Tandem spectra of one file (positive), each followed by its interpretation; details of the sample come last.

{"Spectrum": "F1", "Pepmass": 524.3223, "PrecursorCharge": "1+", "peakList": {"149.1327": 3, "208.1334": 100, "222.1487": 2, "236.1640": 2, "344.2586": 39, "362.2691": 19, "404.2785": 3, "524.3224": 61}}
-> Best ion formula, uncertain: C28H46NO8+. Confidence 0.73. It comes off at 125 s.
Peak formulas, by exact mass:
  m/z 208.1334 C12H18NO2+
  m/z 344.2586 C22H34NO2+ loss of C6H12O6
  m/z 362.2691 C22H36NO3+ loss of C6H10O5
  m/z 524.3224 C28H46NO8+ precursor

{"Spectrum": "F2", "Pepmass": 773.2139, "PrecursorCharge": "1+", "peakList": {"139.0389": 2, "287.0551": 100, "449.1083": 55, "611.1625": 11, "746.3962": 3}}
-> The ion is C33H41O21+. Confidence 1.00. It comes off at 129 s.
Peak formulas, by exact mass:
  m/z 287.0551 C15H11O6+
  m/z 449.1083 C21H21O11+
  m/z 611.1625 C27H31O16+ loss of C6H10O5

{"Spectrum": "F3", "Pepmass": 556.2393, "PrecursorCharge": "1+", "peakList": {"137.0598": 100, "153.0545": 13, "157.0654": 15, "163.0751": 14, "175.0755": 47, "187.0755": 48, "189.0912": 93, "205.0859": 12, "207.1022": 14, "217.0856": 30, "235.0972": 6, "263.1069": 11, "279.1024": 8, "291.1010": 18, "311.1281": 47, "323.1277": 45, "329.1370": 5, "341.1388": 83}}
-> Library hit: COc1cc(C(O)C2COC(c3ccc(OC4OC(CO)C(O)C(O)C4O)c(OC)c3)C2CO)ccc1O; C26H34O12; [M+NH4]+. Regioisomers cannot be ruled out by MS2. (Lignans, neolignans and related compounds / Lignan glycosides). It comes off at 160 s.
Peak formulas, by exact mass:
  m/z 137.0598 C8H9O2+
  m/z 153.0545 C8H9O3+
  m/z 157.0654 C11H9O+
  m/z 163.0751 C10H11O2+
  m/z 175.0755 C11H11O2+
  m/z 187.0755 C12H11O2+
  m/z 189.0912 C12H13O2+
  m/z 205.0859 C12H13O3+
  m/z 207.1022 C12H15O3+
  m/z 217.0856 C13H13O3+
  m/z 279.1024 C18H15O3+
  m/z 291.1010 C19H15O3+

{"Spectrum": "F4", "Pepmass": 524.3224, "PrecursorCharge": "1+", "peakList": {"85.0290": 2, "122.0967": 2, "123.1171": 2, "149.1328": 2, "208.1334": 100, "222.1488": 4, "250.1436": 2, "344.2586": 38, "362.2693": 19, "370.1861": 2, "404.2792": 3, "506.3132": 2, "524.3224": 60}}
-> Best ion formula, uncertain: C28H46NO8+. Confidence 0.73. It comes off at 126 s.
Peak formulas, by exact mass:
  m/z 208.1334 C12H18NO2+
  m/z 344.2586 C22H34NO2+ loss of C6H12O6
  m/z 362.2693 C22H36NO3+ loss of C6H10O5
  m/z 524.3224 C28H46NO8+ precursor

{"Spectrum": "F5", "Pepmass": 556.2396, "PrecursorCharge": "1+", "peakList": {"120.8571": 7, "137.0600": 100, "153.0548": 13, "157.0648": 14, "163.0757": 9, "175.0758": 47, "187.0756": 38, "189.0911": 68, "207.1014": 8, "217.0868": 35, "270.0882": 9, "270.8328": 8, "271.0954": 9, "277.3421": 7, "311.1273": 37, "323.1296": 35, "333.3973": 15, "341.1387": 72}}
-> C26H34O12, [M+NH4]+, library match (level 2). SMILES COc1cc(C(O)C2COC(c3ccc(OC4OC(CO)C(O)C(O)C4O)c(OC)c3)C2CO)ccc1O A positional isomer or stereoisomer could give the same spectrum. Belongs to Lignans, neolignans and related compounds / Lignan glycosides. It comes off at 146 s.
Peak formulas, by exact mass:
  m/z 137.0600 C8H9O2+
  m/z 153.0548 C8H9O3+
  m/z 157.0648 C11H9O+
  m/z 163.0757 C10H11O2+
  m/z 175.0758 C11H11O2+
  m/z 187.0756 C12H11O2+
  m/z 189.0911 C12H13O2+
  m/z 207.1014 C12H15O3+
  m/z 217.0868 C13H13O3+

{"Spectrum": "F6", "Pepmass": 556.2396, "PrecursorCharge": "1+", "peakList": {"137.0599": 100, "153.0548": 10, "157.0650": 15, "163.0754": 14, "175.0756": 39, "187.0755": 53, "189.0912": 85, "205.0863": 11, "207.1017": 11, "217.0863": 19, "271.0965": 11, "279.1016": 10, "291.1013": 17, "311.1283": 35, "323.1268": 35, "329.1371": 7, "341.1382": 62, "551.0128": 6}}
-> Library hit: OCC1OC(Oc2ccc(C3OCC(C(O)c4ccc(O)c(OC)c4)C3CO)cc2OC)C(O)C(O)C1O; C26H34O12; [M+NH4]+. A positional isomer or stereoisomer could give the same spectrum. Belongs to Lignan glycosides. It comes off at 150 s.
Peak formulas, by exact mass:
  m/z 137.0599 C8H9O2+
  m/z 153.0548 C8H9O3+
  m/z 157.0650 C11H9O+
  m/z 163.0754 C10H11O2+
  m/z 175.0756 C11H11O2+
  m/z 187.0755 C12H11O2+
  m/z 189.0912 C12H13O2+
  m/z 205.0863 C12H13O3+
  m/z 207.1017 C12H15O3+
  m/z 217.0863 C13H13O3+
  m/z 271.0965 C16H15O4+
  m/z 279.1016 C18H15O3+
  m/z 291.1013 C19H15O3+

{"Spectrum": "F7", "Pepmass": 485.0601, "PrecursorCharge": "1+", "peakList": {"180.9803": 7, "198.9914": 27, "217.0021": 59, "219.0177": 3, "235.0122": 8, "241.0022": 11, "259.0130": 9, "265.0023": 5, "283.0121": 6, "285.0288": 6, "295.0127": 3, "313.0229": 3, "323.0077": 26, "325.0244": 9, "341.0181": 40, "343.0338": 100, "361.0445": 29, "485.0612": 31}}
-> Unknown. It comes off at 157 s.

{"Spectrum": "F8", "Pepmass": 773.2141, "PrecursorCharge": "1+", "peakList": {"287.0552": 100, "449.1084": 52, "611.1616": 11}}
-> The ion is C33H41O21+. Class: Flavonoids. Confidence 1.00. It comes off at 121 s.
Peak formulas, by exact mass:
  m/z 287.0552 C15H11O6+
  m/z 449.1084 C21H21O11+
  m/z 611.1616 C27H31O16+ loss of C6H10O5

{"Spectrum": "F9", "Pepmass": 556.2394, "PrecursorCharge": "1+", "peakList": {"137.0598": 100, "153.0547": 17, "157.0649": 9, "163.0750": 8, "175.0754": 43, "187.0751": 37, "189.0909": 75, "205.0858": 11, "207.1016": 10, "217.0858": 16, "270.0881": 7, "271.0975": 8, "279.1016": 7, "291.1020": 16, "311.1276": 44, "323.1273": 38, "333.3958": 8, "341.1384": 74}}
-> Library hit: COc1cc(C(O)C2COC(c3ccc(OC4OC(CO)C(O)C(O)C4O)c(OC)c3)C2CO)ccc1O; C26H34O12; [M+NH4]+. No standard was run, so an isomer is possible. (Lignans, neolignans and related compounds > Lignan glycosides). It comes off at 161 s.
Peak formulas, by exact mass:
  m/z 137.0598 C8H9O2+
  m/z 153.0547 C8H9O3+
  m/z 157.0649 C11H9O+
  m/z 163.0750 C10H11O2+
  m/z 175.0754 C11H11O2+
  m/z 187.0751 C12H11O2+
  m/z 189.0909 C12H13O2+
  m/z 205.0858 C12H13O3+
  m/z 207.1016 C12H15O3+
  m/z 217.0858 C13H13O3+
  m/z 271.0975 C16H15O4+
  m/z 279.1016 C18H15O3+
  m/z 291.1020 C19H15O3+

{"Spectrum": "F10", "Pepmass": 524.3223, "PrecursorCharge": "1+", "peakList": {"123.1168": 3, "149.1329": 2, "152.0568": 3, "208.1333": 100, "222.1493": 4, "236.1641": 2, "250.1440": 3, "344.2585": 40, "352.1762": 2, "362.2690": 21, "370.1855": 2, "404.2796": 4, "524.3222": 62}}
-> Best ion formula, uncertain: C28H46NO8+. Confidence 0.73. It comes off at 122 s.
Peak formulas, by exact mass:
  m/z 208.1333 C12H18NO2+
  m/z 344.2585 C22H34NO2+ loss of C6H12O6
  m/z 362.2690 C22H36NO3+ loss of C6H10O5
  m/z 524.3222 C28H46NO8+ precursor

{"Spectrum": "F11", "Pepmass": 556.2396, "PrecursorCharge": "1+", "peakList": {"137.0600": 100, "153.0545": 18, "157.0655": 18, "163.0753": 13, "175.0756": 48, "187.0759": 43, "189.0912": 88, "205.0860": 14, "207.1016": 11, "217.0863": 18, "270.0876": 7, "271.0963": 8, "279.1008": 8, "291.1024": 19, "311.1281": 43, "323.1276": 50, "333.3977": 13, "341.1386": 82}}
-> Level 2: C26H34O12 | [M+NH4]+ | COc1cc(C(O)C2COC(c3ccc(OC4OC(CO)C(O)C(O)C4O)c(OC)c3)C2CO)ccc1O Isomers are not excluded. Class: Lignan glycosides. It comes off at 168 s.
Peak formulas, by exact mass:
  m/z 137.0600 C8H9O2+
  m/z 153.0545 C8H9O3+
  m/z 157.0655 C11H9O+
  m/z 163.0753 C10H11O2+
  m/z 175.0756 C11H11O2+
  m/z 187.0759 C12H11O2+
  m/z 189.0912 C12H13O2+
  m/z 205.0860 C12H13O3+
  m/z 207.1016 C12H15O3+
  m/z 217.0863 C13H13O3+
  m/z 271.0963 C16H15O4+
  m/z 279.1008 C18H15O3+
  m/z 291.1024 C19H15O3+

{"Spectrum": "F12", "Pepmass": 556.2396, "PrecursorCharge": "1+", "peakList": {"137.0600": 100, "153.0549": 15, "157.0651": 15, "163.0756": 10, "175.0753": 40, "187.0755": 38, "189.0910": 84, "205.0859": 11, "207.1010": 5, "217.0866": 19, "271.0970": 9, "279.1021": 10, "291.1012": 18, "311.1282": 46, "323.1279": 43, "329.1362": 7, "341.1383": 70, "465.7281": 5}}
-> C26H34O12, [M+NH4]+, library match (level 2). SMILES COc1cc(C(O)C2COC(c3ccc(OC4OC(CO)C(O)C(O)C4O)c(OC)c3)C2CO)ccc1O No standard was run, so an isomer is possible. Compound class: Lignans, neolignans and related compounds / Lignan glycosides. It comes off at 167 s.
Peak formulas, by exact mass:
  m/z 137.0600 C8H9O2+
  m/z 153.0549 C8H9O3+
  m/z 157.0651 C11H9O+
  m/z 163.0756 C10H11O2+
  m/z 175.0753 C11H11O2+
  m/z 187.0755 C12H11O2+
  m/z 189.0910 C12H13O2+
  m/z 205.0859 C12H13O3+
  m/z 207.1010 C12H15O3+
  m/z 217.0866 C13H13O3+
  m/z 271.0970 C16H15O4+
  m/z 279.1021 C18H15O3+
  m/z 291.1012 C19H15O3+

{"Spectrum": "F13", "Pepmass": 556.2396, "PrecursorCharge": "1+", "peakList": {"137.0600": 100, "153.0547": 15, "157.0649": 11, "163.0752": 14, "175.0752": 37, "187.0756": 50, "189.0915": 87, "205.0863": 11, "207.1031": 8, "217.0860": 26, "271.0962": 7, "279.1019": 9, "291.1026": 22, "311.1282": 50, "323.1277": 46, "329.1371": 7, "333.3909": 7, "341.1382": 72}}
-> [M+NH4]+ of C26H34O12; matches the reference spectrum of c1cc(C2OCC(C(O)c3ccc(O)c(OC)c3)C2CO)cc(OC)c1OC1OC(CO)C(O)C(O)C1O. Regioisomers cannot be ruled out by MS2. It comes off at 163 s.
Peak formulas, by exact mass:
  m/z 137.0600 C8H9O2+
  m/z 153.0547 C8H9O3+
  m/z 157.0649 C11H9O+
  m/z 163.0752 C10H11O2+
  m/z 175.0752 C11H11O2+
  m/z 187.0756 C12H11O2+
  m/z 189.0915 C12H13O2+
  m/z 205.0863 C12H13O3+
  m/z 217.0860 C13H13O3+
  m/z 271.0962 C16H15O4+
  m/z 279.1019 C18H15O3+
  m/z 291.1026 C19H15O3+

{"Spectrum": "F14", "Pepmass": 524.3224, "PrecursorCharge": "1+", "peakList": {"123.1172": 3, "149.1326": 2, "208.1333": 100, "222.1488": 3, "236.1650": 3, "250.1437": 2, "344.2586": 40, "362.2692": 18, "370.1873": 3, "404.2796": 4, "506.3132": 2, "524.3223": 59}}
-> Best ion formula, uncertain: C28H46NO8+. Confidence 0.73. It comes off at 128 s.
Peak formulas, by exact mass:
  m/z 208.1333 C12H18NO2+
  m/z 344.2586 C22H34NO2+ loss of C6H12O6
  m/z 362.2692 C22H36NO3+ loss of C6H10O5
  m/z 524.3223 C28H46NO8+ precursor

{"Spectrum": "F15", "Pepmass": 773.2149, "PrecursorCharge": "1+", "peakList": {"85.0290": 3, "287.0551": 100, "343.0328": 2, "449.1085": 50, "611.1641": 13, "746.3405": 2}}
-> The ion is C33H41O21+. Class: Flavonoids. Confidence 1.00. It comes off at 125 s.
Peak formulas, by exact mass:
  m/z 287.0551 C15H11O6+
  m/z 449.1085 C21H21O11+
  m/z 611.1641 C27H31O16+ loss of C6H10O5

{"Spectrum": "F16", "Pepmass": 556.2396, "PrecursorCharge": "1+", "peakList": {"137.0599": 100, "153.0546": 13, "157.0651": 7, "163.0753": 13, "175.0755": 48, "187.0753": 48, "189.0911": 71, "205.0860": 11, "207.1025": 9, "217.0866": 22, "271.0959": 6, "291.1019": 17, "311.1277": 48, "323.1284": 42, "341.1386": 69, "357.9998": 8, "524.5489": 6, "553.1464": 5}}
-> Level 2: C26H34O12 | [M+NH4]+ | COc1cc(C(O)C2COC(c3ccc(OC4OC(CO)C(O)C(O)C4O)c(OC)c3)C2CO)ccc1O A positional isomer or stereoisomer could give the same spectrum. Compound class: Lignans, neolignans and related compounds > Lignan glycosides. It comes off at 152 s.
Peak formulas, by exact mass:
  m/z 137.0599 C8H9O2+
  m/z 153.0546 C8H9O3+
  m/z 157.0651 C11H9O+
  m/z 163.0753 C10H11O2+
  m/z 175.0755 C11H11O2+
  m/z 187.0753 C12H11O2+
  m/z 189.0911 C12H13O2+
  m/z 205.0860 C12H13O3+
  m/z 207.1025 C12H15O3+
  m/z 217.0866 C13H13O3+
  m/z 271.0959 C16H15O4+
  m/z 291.1019 C19H15O3+

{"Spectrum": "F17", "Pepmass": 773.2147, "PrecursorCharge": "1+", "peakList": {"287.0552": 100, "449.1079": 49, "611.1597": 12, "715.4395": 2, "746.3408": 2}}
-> The ion is C33H41O21+. Confidence 1.00. It comes off at 127 s.
Peak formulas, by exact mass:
  m/z 287.0552 C15H11O6+
  m/z 449.1079 C21H21O11+
  m/z 611.1597 C27H31O16+ loss of C6H10O5

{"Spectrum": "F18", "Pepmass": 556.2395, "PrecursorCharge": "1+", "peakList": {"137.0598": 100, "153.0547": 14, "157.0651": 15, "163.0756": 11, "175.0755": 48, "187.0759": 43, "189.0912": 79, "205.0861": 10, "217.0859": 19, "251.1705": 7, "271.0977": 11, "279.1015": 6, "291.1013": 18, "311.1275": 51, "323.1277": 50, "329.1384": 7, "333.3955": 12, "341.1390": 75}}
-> Level 2: C26H34O12 | [M+NH4]+ | COc1cc(C(O)C2COC(c3ccc(OC4OC(CO)C(O)C(O)C4O)c(OC)c3)C2CO)ccc1O Isomers are not excluded. Class: Lignans, neolignans and related compounds / Lignan glycosides. It comes off at 151 s.
Peak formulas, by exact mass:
  m/z 137.0598 C8H9O2+
  m/z 153.0547 C8H9O3+
  m/z 157.0651 C11H9O+
  m/z 163.0756 C10H11O2+
  m/z 175.0755 C11H11O2+
  m/z 187.0759 C12H11O2+
  m/z 189.0912 C12H13O2+
  m/z 205.0861 C12H13O3+
  m/z 217.0859 C13H13O3+
  m/z 271.0977 C16H15O4+
  m/z 279.1015 C18H15O3+
  m/z 291.1013 C19H15O3+

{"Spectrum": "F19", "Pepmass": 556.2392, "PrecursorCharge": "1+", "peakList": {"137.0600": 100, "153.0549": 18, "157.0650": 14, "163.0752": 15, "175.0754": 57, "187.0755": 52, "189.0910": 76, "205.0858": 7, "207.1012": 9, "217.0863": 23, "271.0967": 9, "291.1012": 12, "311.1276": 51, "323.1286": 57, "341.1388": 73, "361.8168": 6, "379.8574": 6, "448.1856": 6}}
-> [M+NH4]+ of C26H34O12; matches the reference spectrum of COc1cc(C(O)C2COC(c3ccc(OC4OC(CO)C(O)C(O)C4O)c(OC)c3)C2CO)ccc1O. Stereochemistry is not determined. Compound class: Lignan glycosides. It comes off at 130 s.
Peak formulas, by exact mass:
  m/z 137.0600 C8H9O2+
  m/z 153.0549 C8H9O3+
  m/z 157.0650 C11H9O+
  m/z 163.0752 C10H11O2+
  m/z 175.0754 C11H11O2+
  m/z 187.0755 C12H11O2+
  m/z 189.0910 C12H13O2+
  m/z 205.0858 C12H13O3+
  m/z 207.1012 C12H15O3+
  m/z 217.0863 C13H13O3+
  m/z 271.0967 C16H15O4+
  m/z 291.1012 C19H15O3+

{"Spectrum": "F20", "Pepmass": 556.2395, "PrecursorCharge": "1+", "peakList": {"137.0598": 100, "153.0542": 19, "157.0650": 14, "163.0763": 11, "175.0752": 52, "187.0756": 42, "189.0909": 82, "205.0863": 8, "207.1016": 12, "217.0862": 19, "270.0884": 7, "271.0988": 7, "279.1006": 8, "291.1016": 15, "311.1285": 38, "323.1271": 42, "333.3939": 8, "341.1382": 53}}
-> Level 2: C26H34O12 | [M+NH4]+ | COc1cc(C(O)C2COC(c3ccc(OC4OC(CO)C(O)C(O)C4O)c(OC)c3)C2CO)ccc1O Stereochemistry is not determined. Class: Lignan glycosides. It comes off at 154 s.
Peak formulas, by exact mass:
  m/z 137.0598 C8H9O2+
  m/z 153.0542 C8H9O3+
  m/z 157.0650 C11H9O+
  m/z 163.0763 C10H11O2+
  m/z 175.0752 C11H11O2+
  m/z 187.0756 C12H11O2+
  m/z 189.0909 C12H13O2+
  m/z 205.0863 C12H13O3+
  m/z 207.1016 C12H15O3+
  m/z 217.0862 C13H13O3+
  m/z 279.1006 C18H15O3+
  m/z 291.1016 C19H15O3+

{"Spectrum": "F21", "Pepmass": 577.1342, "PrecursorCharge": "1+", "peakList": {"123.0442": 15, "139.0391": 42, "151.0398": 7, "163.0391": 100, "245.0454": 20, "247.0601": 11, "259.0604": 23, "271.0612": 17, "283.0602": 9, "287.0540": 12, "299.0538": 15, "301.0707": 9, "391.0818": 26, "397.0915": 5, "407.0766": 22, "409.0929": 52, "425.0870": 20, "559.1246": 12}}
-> Likely formula C30H24O12 ([M+H]+, ion C30H25O12+). Class: Flavonoids. Confidence 0.92. It comes off at 130 s.
Peak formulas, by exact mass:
  m/z 123.0442 C7H7O2+
  m/z 139.0391 C7H7O3+
  m/z 151.0398 C8H7O3+
  m/z 163.0391 C9H7O3+
  m/z 245.0454 C13H9O5+
  m/z 247.0601 C13H11O5+
  m/z 259.0604 C14H11O5+
  m/z 271.0612 C15H11O5+
  m/z 283.0602 C16H11O5+
  m/z 301.0707 C16H13O6+
  m/z 391.0818 C22H15O7+ loss of C8H10O5
  m/z 397.0915 C21H17O8+ loss of C9H8O4
  m/z 407.0766 C22H15O8+ loss of C8H10O4
  m/z 409.0929 C22H17O8+ loss of C8H8O4
  m/z 425.0870 C22H17O9+ loss of C8H8O3
  m/z 559.1246 C30H23O11+ loss of H2O

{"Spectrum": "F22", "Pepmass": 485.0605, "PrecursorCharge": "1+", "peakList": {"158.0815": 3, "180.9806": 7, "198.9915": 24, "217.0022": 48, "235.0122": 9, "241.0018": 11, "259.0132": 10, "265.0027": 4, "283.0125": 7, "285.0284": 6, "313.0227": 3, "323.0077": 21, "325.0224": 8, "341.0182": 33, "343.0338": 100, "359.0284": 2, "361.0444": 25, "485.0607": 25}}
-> Unassigned. It comes off at 155 s.

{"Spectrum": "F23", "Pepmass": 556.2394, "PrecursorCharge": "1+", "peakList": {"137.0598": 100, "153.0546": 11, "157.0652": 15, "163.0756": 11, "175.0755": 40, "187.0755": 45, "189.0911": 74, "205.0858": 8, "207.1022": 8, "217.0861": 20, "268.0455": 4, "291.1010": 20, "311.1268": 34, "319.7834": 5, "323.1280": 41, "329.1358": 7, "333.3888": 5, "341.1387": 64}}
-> Level 2: C26H34O12 | [M+NH4]+ | COc1cc(C(O)C2COC(c3ccc(OC4OC(CO)C(O)C(O)C4O)c(OC)c3)C2CO)ccc1O Regioisomers cannot be ruled out by MS2. It comes off at 159 s.
Peak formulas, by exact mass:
  m/z 137.0598 C8H9O2+
  m/z 153.0546 C8H9O3+
  m/z 157.0652 C11H9O+
  m/z 163.0756 C10H11O2+
  m/z 175.0755 C11H11O2+
  m/z 187.0755 C12H11O2+
  m/z 189.0911 C12H13O2+
  m/z 205.0858 C12H13O3+
  m/z 207.1022 C12H15O3+
  m/z 217.0861 C13H13O3+
  m/z 291.1010 C19H15O3+

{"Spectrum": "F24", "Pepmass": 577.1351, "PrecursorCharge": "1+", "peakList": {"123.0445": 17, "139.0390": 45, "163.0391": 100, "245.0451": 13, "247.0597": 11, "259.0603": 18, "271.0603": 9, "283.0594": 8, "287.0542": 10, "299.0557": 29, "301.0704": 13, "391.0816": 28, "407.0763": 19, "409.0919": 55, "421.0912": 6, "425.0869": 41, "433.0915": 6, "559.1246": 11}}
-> Likely formula C30H24O12 ([M+H]+, ion C30H25O12+). Class: Flavonoids. Confidence 0.93. It comes off at 127 s.
Peak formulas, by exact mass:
  m/z 123.0445 C7H7O2+
  m/z 139.0390 C7H7O3+
  m/z 163.0391 C9H7O3+
  m/z 245.0451 C13H9O5+
  m/z 247.0597 C13H11O5+
  m/z 259.0603 C14H11O5+
  m/z 271.0603 C15H11O5+
  m/z 283.0594 C16H11O5+
  m/z 287.0542 C15H11O6+
  m/z 299.0557 C16H11O6+
  m/z 301.0704 C16H13O6+
  m/z 391.0816 C22H15O7+ loss of C8H10O5
  m/z 407.0763 C22H15O8+ loss of C8H10O4
  m/z 409.0919 C22H17O8+ loss of C8H8O4
  m/z 421.0912 C23H17O8+ loss of C7H8O4
  m/z 425.0869 C22H17O9+ loss of C8H8O3
  m/z 433.0915 C24H17O8+ loss of C6H8O4
  m/z 559.1246 C30H23O11+ loss of H2O

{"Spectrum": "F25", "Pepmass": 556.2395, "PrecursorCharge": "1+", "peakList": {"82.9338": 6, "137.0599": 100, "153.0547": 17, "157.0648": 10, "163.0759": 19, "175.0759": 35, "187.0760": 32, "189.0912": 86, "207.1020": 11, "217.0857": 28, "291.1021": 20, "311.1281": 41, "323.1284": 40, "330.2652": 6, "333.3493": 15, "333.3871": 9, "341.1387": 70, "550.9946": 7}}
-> [M+NH4]+ of C26H34O12; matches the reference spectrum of COc1cc(C(O)C2COC(c3ccc(OC4OC(CO)C(O)C(O)C4O)c(OC)c3)C2CO)ccc1O. Regioisomers cannot be ruled out by MS2. It comes off at 149 s.
Peak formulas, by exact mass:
  m/z 137.0599 C8H9O2+
  m/z 153.0547 C8H9O3+
  m/z 157.0648 C11H9O+
  m/z 163.0759 C10H11O2+
  m/z 175.0759 C11H11O2+
  m/z 187.0760 C12H11O2+
  m/z 189.0912 C12H13O2+
  m/z 207.1020 C12H15O3+
  m/z 217.0857 C13H13O3+
  m/z 291.1021 C19H15O3+

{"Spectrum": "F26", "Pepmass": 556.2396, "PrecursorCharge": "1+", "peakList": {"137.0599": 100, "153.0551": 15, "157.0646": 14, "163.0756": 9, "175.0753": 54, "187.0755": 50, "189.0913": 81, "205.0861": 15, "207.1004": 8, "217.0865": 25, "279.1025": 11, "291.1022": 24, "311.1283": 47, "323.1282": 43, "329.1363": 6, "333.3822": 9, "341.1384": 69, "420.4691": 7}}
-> [M+NH4]+ of C26H34O12; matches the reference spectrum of COc1cc(C(O)C2COC(c3ccc(OC4OC(CO)C(O)C(O)C4O)c(OC)c3)C2CO)ccc1O. Stereochemistry is not determined. Belongs to Lignan glycosides. It comes off at 164 s.
Peak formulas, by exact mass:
  m/z 137.0599 C8H9O2+
  m/z 153.0551 C8H9O3+
  m/z 157.0646 C11H9O+
  m/z 163.0756 C10H11O2+
  m/z 175.0753 C11H11O2+
  m/z 187.0755 C12H11O2+
  m/z 189.0913 C12H13O2+
  m/z 205.0861 C12H13O3+
  m/z 217.0865 C13H13O3+
  m/z 279.1025 C18H15O3+
  m/z 291.1022 C19H15O3+

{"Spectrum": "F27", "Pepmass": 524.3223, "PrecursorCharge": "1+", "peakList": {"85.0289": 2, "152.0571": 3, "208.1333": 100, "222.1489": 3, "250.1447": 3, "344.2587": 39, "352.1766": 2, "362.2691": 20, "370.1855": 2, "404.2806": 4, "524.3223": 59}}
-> Best ion formula, uncertain: C28H46NO8+. Confidence 0.73. It comes off at 124 s.
Peak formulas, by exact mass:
  m/z 208.1333 C12H18NO2+
  m/z 344.2587 C22H34NO2+ loss of C6H12O6
  m/z 362.2691 C22H36NO3+ loss of C6H10O5
  m/z 524.3223 C28H46NO8+ precursor

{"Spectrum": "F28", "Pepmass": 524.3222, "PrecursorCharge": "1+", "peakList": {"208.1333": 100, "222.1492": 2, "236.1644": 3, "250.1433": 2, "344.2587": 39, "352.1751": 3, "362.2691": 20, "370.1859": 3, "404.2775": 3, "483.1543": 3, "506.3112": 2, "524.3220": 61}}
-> Best ion formula, uncertain: C28H46NO8+. Confidence 0.73. It comes off at 132 s.
Peak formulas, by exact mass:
  m/z 208.1333 C12H18NO2+
  m/z 344.2587 C22H34NO2+ loss of C6H12O6
  m/z 362.2691 C22H36NO3+ loss of C6H10O5
  m/z 524.3220 C28H46NO8+ precursor

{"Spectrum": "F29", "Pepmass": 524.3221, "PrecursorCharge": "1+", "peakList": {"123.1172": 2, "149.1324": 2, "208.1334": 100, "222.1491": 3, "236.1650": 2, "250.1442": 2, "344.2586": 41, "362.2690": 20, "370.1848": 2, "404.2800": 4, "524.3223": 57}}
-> Best ion formula, uncertain: C28H46NO8+. Confidence 0.73. It comes off at 130 s.
Peak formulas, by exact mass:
  m/z 208.1334 C12H18NO2+
  m/z 344.2586 C22H34NO2+ loss of C6H12O6
  m/z 362.2690 C22H36NO3+ loss of C6H10O5
  m/z 404.2800 C24H38NO4+ loss of C4H8O4
  m/z 524.3223 C28H46NO8+ precursor

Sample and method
Sample origin: Juniperus horizontalis
MS platform: Orbitrap Fusion
Sample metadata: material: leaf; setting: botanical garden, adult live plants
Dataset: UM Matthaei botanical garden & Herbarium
